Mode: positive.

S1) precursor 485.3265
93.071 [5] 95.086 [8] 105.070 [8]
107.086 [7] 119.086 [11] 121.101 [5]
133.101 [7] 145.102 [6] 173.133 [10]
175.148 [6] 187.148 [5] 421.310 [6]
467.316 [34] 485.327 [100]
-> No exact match. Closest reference: Asiatic Acid, CC1CCC2(C(=O)O)CCC3(C)C(=CCC4C5(C)CC(O)C(O)C(C)(CO)C5CCC43C)C2C1C ([M+H-H2O]+ 471.3469), shifted by +13.9793 (+O -H2). 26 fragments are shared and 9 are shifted. Ion formula C30H45O5+. Suggests CH2 oxidized to a carbonyl. The formula is firmer than the structure. Collision energy 27.5.

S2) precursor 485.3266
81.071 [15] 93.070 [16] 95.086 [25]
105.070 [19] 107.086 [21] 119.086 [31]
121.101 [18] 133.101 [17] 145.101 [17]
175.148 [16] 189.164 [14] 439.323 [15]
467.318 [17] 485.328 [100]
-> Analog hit: enoxolone | CC1(C(=O)O)CCC2(C)CCC3(C)C(=CC(=O)C4C5(C)CCC(O)C(C)(C)C5CCC43C)C2C1 | [M+H-H2O]+ | delta +31.9898 | +O2. 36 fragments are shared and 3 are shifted. That gives C30H45O5+. Suggests two more oxygens. Treat the relationship as a lead only. Collision energy 27.5.

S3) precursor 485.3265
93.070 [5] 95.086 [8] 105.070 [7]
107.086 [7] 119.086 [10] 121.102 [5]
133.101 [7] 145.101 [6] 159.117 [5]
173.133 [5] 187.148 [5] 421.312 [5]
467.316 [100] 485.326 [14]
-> Likely formula C30H44O5 ([M+H]+, ion C30H45O5+). (p = 0.80). Collision energy 27.5.

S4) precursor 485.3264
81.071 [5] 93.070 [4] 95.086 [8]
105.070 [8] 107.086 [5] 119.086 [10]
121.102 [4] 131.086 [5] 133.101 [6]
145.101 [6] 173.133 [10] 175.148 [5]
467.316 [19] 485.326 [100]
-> Fragments: 467.316 C30H43O4+, 173.133 C13H17+, 133.101 C10H13+, 119.086 C9H11+, 105.070 C8H9+, 95.086 C7H11+. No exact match. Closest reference: Asiatic Acid, CC1CCC2(C(=O)O)CCC3(C)C(=CCC4C5(C)CC(O)C(O)C(C)(CO)C5CCC43C)C2C1C ([M+H-H2O]+ 471.3469), shifted by +13.9793 (+O -H2). (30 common, 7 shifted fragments) That gives C30H45O5+. Likely change: CH2 oxidized to a carbonyl. The link is tentative. Collision energy 27.5.

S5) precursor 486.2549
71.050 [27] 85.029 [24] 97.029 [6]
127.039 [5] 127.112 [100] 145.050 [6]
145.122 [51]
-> Peaks explained: 145.122 C8H17O2+, 127.112 C8H15O+, 71.050 C4H7O+. Likely formula C20H36O12 ([M+NH4]+, ion C20H40NO12+). Likely class: Fatty Acyls. (p = 0.99). Collision energy 27.5.

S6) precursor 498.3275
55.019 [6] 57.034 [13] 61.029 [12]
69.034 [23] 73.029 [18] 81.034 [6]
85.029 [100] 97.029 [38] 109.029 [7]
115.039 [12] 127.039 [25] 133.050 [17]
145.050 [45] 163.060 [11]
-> Likely formula C23H44O10 ([M+NH4]+, ion C23H48NO10+). Likely class: Fatty Acyls. (p = 0.99). Collision energy 27.5.

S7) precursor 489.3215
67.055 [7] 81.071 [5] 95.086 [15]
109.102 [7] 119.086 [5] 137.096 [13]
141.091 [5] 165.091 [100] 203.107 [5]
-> Ion formula C29H45O6+; adduct and structure open. Likely class: Prenol lipids. (p = 0.99). Collision energy 27.5.

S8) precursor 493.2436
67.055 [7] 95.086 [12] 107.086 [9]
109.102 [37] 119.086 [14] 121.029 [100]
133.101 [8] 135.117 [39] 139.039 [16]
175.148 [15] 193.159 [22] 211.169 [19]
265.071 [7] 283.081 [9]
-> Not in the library, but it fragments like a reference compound (CC1=C(CCC(C)OC2OC(COC(=O)c3cc(O)c(O)c(O)c3)C(O)C(O)C2O)C(C)(C)CC(=O)C1) offset by -31.9898 = -O2. (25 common, 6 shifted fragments) That gives C26H36O9 ([M+H]+). Most simply two oxygens fewer, position undetermined. Collision energy 27.5.

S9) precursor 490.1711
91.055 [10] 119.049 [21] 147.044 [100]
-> Likely formula C24H24O10 ([M+NH4]+, ion C24H28NO10+). (p = 0.95). Collision energy 27.5.
Ranked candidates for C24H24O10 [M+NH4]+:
  O=C(C=Cc1ccc(O)cc1)OCC1OC(OC(=O)C=Cc2ccc(O)cc2)C(O)C(O)C1O 13%
  O=C(C=Cc1ccc(O)cc1)OC1OC(CO)C(OC(=O)C=Cc2ccc(O)cc2)C(O)C1O 7%
  not listed 80%

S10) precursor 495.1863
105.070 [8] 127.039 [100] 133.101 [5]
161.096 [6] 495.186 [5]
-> Peaks explained: 161.096 C11H13O+, 133.101 C10H13+, 127.039 C6H7O3+, 105.070 C8H9+. Ion formula C24H31O11+; adduct and structure open. (p = 0.97). Collision energy 27.5.

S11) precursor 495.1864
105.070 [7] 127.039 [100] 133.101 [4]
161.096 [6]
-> Ion formula C24H31O11+; adduct and structure open. (p = 0.97). Collision energy 27.5.

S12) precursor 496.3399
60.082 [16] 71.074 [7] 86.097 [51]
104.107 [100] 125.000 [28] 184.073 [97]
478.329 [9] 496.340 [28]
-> Peaks explained: 184.073 C5H15NO4P+, 125.000 C2H6O4P+, 104.107 C5H14NO+, 86.097 C5H12N+. Lipid: LPC 16:0 (C24H50NO7P, [M+H]+). Collision energy 27.5.

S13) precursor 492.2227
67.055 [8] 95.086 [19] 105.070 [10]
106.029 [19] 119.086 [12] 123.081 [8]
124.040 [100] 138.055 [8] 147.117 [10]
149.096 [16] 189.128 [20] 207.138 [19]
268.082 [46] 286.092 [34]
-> Fragment formulas: 286.092 C12H16NO7+, 268.082 C12H14NO6+, 189.128 C13H17O+, 124.040 C6H6NO2+. Ion formula C25H34NO9+; adduct and structure open. (p = 0.94). Collision energy 27.5.

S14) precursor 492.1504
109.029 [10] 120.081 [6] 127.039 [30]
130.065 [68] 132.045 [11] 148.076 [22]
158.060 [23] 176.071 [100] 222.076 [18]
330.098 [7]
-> Tentative composition C23H26NO11+. (p = 0.81). Collision energy 27.5.

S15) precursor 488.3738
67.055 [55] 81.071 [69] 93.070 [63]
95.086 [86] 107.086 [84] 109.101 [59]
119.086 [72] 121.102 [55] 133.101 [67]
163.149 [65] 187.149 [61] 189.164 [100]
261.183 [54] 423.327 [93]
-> Likely formula C30H46O4 ([M+NH4]+, ion C30H50NO4+). Likely class: Prenol lipids. (p = 0.94). Collision energy 27.5.

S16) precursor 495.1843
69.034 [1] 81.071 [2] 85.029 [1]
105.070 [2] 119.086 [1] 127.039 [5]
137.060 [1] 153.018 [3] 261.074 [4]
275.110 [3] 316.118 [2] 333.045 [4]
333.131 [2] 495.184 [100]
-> Level 4: C23H25F3N4O5 | [M+H]+. Collision energy 27.5.

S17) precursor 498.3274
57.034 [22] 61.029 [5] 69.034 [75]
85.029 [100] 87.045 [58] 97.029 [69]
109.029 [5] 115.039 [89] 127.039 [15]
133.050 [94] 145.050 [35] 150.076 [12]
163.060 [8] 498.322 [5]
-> Peaks explained: 133.050 C5H9O4+, 115.039 C5H7O3+, 85.029 C4H5O2+, 69.034 C4H5O+. Likely formula C23H44O10 ([M+NH4]+, ion C23H48NO10+). Likely class: Fatty Acyls. (p = 0.98). Collision energy 27.5.

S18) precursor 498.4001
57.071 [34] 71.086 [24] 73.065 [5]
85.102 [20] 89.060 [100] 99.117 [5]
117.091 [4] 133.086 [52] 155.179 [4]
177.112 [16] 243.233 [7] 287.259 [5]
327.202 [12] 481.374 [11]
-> Likely formula C25H52O8 ([M+NH4]+, ion C25H56NO8+). Likely class: Organooxygen compounds. (p = 0.98). Collision energy 27.5.
Ranked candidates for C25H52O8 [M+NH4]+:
  CCCCCCCCCCCOCCOCCOCCOCCOCCOCCOCCO 47%
  not listed 53%

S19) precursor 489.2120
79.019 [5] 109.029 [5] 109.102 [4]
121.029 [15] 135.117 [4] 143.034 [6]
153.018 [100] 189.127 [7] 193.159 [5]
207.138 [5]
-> Ion formula C26H33O9+; adduct and structure open. (p = 0.96). Collision energy 27.5.

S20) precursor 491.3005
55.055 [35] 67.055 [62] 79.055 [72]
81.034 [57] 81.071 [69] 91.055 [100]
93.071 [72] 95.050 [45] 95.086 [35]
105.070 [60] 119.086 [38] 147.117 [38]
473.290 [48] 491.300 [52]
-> Ion formula C28H43O7+; adduct and structure open. (p = 0.93). Collision energy 27.5.

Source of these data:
Source given for the study: Punica granatum
Instrument: Q Exactive
Dataset: Reference metabolome of Punica granatum, several tissues, redundant spectra removed
